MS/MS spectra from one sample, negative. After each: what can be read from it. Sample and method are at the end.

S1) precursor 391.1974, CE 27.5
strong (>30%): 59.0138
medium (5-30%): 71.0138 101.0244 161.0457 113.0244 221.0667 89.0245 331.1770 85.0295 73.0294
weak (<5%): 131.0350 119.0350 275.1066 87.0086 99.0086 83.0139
Composition C18H31O9-; not identified further. Estimated probability 1.00.
Peak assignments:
  59.0138 C2H3O2-
  71.0138 C3H3O2-
  73.0294 C3H5O2-
  85.0295 C4H5O2-
  89.0245 C3H5O3-
  101.0244 C4H5O3-
  113.0244 C5H5O3-
  161.0457 C6H9O5-
  221.0667 C8H13O7- (C10H18O2 lost)
  331.1770 C16H27O7- (C2H4O2 lost)

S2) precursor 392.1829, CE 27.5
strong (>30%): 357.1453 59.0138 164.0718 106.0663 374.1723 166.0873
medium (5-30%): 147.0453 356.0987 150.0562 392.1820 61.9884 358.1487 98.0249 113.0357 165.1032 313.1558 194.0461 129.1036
Composition C19H26N3O6-; not identified further. Estimated probability 1.00.
Peak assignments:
  59.0138 C2H3O2-
  98.0249 C4H4NO2-
  106.0663 C7H8N-
  113.0357 C4H5N2O2-
  129.1036 C6H13N2O-
  147.0453 C9H7O2-
  150.0562 C8H8NO2-
  164.0718 C9H10NO2-
  165.1032 C9H13N2O-
  166.0873 C9H12NO2-
  194.0461 C9H8NO4- (C10H18N2O2 lost)
  313.1558 C18H21N2O3- (CH5NO3 lost)
  357.1453 C19H21N2O5- (H2O + NH3 lost)
  374.1723 C19H24N3O5- (H2O lost)
  392.1820 C19H26N3O6- precursor

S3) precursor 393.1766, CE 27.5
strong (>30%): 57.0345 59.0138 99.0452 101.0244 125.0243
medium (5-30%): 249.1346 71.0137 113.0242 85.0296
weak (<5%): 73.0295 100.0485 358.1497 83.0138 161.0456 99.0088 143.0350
Composition C17H29O10-; not identified further. Estimated probability 1.00.
Peak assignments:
  57.0345 C3H5O-
  59.0138 C2H3O2-
  71.0137 C3H3O2-
  73.0295 C3H5O2-
  85.0296 C4H5O2-
  99.0452 C5H7O2-
  101.0244 C4H5O3-
  113.0242 C5H5O3-
  125.0243 C6H5O3-
  249.1346 C11H21O6- (C6H8O4 lost)

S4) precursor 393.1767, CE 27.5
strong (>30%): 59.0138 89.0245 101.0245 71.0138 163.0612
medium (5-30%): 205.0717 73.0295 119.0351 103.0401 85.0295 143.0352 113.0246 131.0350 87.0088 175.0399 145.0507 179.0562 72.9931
Composition C17H29O10-; not identified further. Estimated probability 1.00.
Peak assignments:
  59.0138 C2H3O2-
  71.0138 C3H3O2-
  72.9931 C2HO3-
  73.0295 C3H5O2-
  85.0295 C4H5O2-
  87.0088 C3H3O3-
  89.0245 C3H5O3-
  101.0245 C4H5O3-
  103.0401 C4H7O3-
  113.0246 C5H5O3-
  119.0351 C4H7O4-
  131.0350 C5H7O4-
  143.0352 C6H7O4-
  145.0507 C6H9O4-
  163.0612 C6H11O5-
  175.0399 C10H7O3-
  179.0562 C6H11O6-
  205.0717 C8H13O6- (C9H16O4 lost)

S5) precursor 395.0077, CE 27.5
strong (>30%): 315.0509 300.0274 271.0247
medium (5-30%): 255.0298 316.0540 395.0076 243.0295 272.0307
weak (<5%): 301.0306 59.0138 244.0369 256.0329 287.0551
Ion C16H11O10S-, likely [M-H]- of C16H12O10S; structure open. Estimated probability 0.96.
Peak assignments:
  59.0138 C2H3O2-
  243.0295 C13H7O5- (C3H4O5S lost)
  300.0274 C15H8O7-•
  315.0509 C16H11O7- (SO3 lost)
  395.0076 C16H11O10S- precursor
Possible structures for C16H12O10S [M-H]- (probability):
  Persicarin, COc1cc(-c2oc3cc(O)cc(O)c3c(=O)c2OS(=O)(=O)O)ccc1O 7%
  COc1c(-c2ccc(O)c(OS(=O)(=O)O)c2)oc2cc(O)cc(O)c2c1=O (in silico) 7%
  Tamarixetin 3-O-sulfate, COc1ccc(-c2oc3cc(O)cc(O)c3c(=O)c2OS(=O)(=O)O)cc1O 5%
  not listed 81%

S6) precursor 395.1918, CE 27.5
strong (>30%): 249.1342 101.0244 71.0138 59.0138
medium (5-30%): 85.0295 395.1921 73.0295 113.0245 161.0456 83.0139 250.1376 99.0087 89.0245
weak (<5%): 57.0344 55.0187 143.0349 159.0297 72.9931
Ion C17H31O10-, likely [M-H]- of C17H32O10; structure open. Estimated probability 0.99.
Peak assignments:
  59.0138 C2H3O2-
  71.0138 C3H3O2-
  73.0295 C3H5O2-
  83.0139 C4H3O2-
  85.0295 C4H5O2-
  89.0245 C3H5O3-
  99.0087 C4H3O3-
  101.0244 C4H5O3-
  113.0245 C5H5O3-
  161.0456 C6H9O5-
  249.1342 C11H21O6- (C6H10O4 lost)
  395.1921 C17H31O10- precursor
Possible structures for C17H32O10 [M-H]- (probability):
  CCCC(C)OC1OC(COC2OC(C)C(O)C(O)C2O)C(O)C(O)C1O 11%
  CCC(C)COC1OC(COC2OC(C)C(O)C(O)C2O)C(O)C(O)C1O 9%
  not listed 80%

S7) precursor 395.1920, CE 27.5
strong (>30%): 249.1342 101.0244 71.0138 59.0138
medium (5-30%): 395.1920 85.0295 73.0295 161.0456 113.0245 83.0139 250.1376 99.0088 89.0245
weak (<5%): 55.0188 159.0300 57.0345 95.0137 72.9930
Composition C17H31O10-; not identified further. Estimated probability 1.00.
Peak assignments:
  59.0138 C2H3O2-
  71.0138 C3H3O2-
  73.0295 C3H5O2-
  83.0139 C4H3O2-
  85.0295 C4H5O2-
  89.0245 C3H5O3-
  99.0088 C4H3O3-
  101.0244 C4H5O3-
  113.0245 C5H5O3-
  161.0456 C6H9O5-
  249.1342 C11H21O6- (C6H10O4 lost)
  395.1920 C17H31O10- precursor

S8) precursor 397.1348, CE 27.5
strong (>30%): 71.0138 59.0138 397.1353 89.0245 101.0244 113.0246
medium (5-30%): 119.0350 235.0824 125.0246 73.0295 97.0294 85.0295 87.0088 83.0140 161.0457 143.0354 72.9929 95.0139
Level 3: related to the [M-H]- ion of Palatinose, O=C(CO)C(O)C(O)C(O)COC1OC(CO)C(O)C(O)C1O, with +C3H4O (+56.0262 Da). So [M-H]- of C15H26O12. The scaffold is a hypothesis.
Peak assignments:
  59.0138 C2H3O2-
  71.0138 C3H3O2-
  72.9929 C2HO3-
  73.0295 C3H5O2-
  83.0140 C4H3O2-
  85.0295 C4H5O2-
  87.0088 C3H3O3-
  89.0245 C3H5O3-
  95.0139 C5H3O2-
  97.0294 C5H5O2-
  101.0244 C4H5O3-
  113.0246 C5H5O3-
  119.0350 C4H7O4-
  125.0246 C6H5O3-
  143.0354 C6H7O4-
  161.0457 C6H9O5-
  235.0824 C9H15O7- (C6H10O5 lost)
  397.1353 C15H25O12- precursor

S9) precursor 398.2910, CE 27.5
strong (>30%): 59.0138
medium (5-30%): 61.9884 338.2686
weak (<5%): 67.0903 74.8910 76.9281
Composition C22H40NO5-; not identified further. Estimated probability 0.99.
Peak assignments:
  59.0138 C2H3O2-

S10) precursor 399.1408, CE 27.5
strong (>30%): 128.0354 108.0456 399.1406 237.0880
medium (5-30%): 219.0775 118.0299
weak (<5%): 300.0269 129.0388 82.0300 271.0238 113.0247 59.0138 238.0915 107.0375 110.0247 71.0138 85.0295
Ion C17H23N2O9-, likely [M-H]- of C17H24N2O9; structure open. Estimated probability 0.90.
Peak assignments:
  108.0456 C6H6NO-
  118.0299 C7H4NO-
  128.0354 C5H6NO3-
  219.0775 C11H11N2O3- (C6H12O6 lost)
  237.0880 C11H13N2O4- (C6H10O5 lost)
  399.1406 C17H23N2O9- precursor
Possible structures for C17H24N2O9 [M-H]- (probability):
  NC(CCC(=O)Nc1ccc(OC2OC(CO)C(O)C(O)C2O)cc1)C(=O)O (in silico) 5%
  NC(CCC(=O)Nc1ccc(O)cc1)C(=O)OC1OC(CO)C(O)C(O)C1O (in silico) 5%
  NC(CCC(=O)O)C(=O)Nc1ccc(OC2OC(CO)C(O)C(O)C2O)cc1 4%
  not listed 86%

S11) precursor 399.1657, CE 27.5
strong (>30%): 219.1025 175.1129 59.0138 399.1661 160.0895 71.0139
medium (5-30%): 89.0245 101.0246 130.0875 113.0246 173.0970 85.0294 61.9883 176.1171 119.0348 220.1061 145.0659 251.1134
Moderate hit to Hexose +, CC1=CC(=O)CC(C)(C)C1(O)C=CC(=O)COC1OC(CO)C(O)C(O)C1O; C19H28O9 as [M-H]-. The formula is firmer than the structure. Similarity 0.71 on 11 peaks.
Peak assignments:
  59.0138 C2H3O2-
  71.0139 C3H3O2-
  85.0294 C4H5O2-
  89.0245 C3H5O3-
  101.0246 C4H5O3-
  113.0246 C5H5O3-
  119.0348 C4H7O4-
  160.0895 C11H12O-•
  173.0970 C12H13O-
  175.1129 C12H15O-
  219.1025 C13H15O3- (C6H12O6 lost)
  399.1661 C19H27O9- precursor

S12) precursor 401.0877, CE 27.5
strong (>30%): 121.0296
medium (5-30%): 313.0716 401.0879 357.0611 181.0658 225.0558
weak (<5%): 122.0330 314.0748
Ion formula probably C20H17O9-. Estimated probability 0.56.
Peak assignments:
  121.0296 C7H5O2-
  181.0658 C13H9O-
  225.0558 C14H9O3- (C6H8O6 lost)
  313.0716 C17H13O6- (C3H4O3 lost)
  357.0611 C18H13O8- (C2H4O lost)
  401.0879 C20H17O9- precursor
Possible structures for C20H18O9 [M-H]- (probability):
  O=C(O)c1ccc(C(=O)OCCOC(=O)c2ccc(C(=O)OCCO)cc2)cc1 26%
  O=C(OCCO)c1ccc(C(=O)OC(=O)c2ccc(C(=O)OCCO)cc2)cc1 (in silico) 4%
  O=C(O)c1ccc(C(=O)OCCOCCOC(=O)c2ccc(C(=O)O)cc2)cc1 3%
  not listed 67%

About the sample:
Species named by the depositors: Allium macrostemon
Mass spectrometer: Q Exactive
Title: Reference metabolome of Allium macrostemon, several tissues, redundant spectra removed
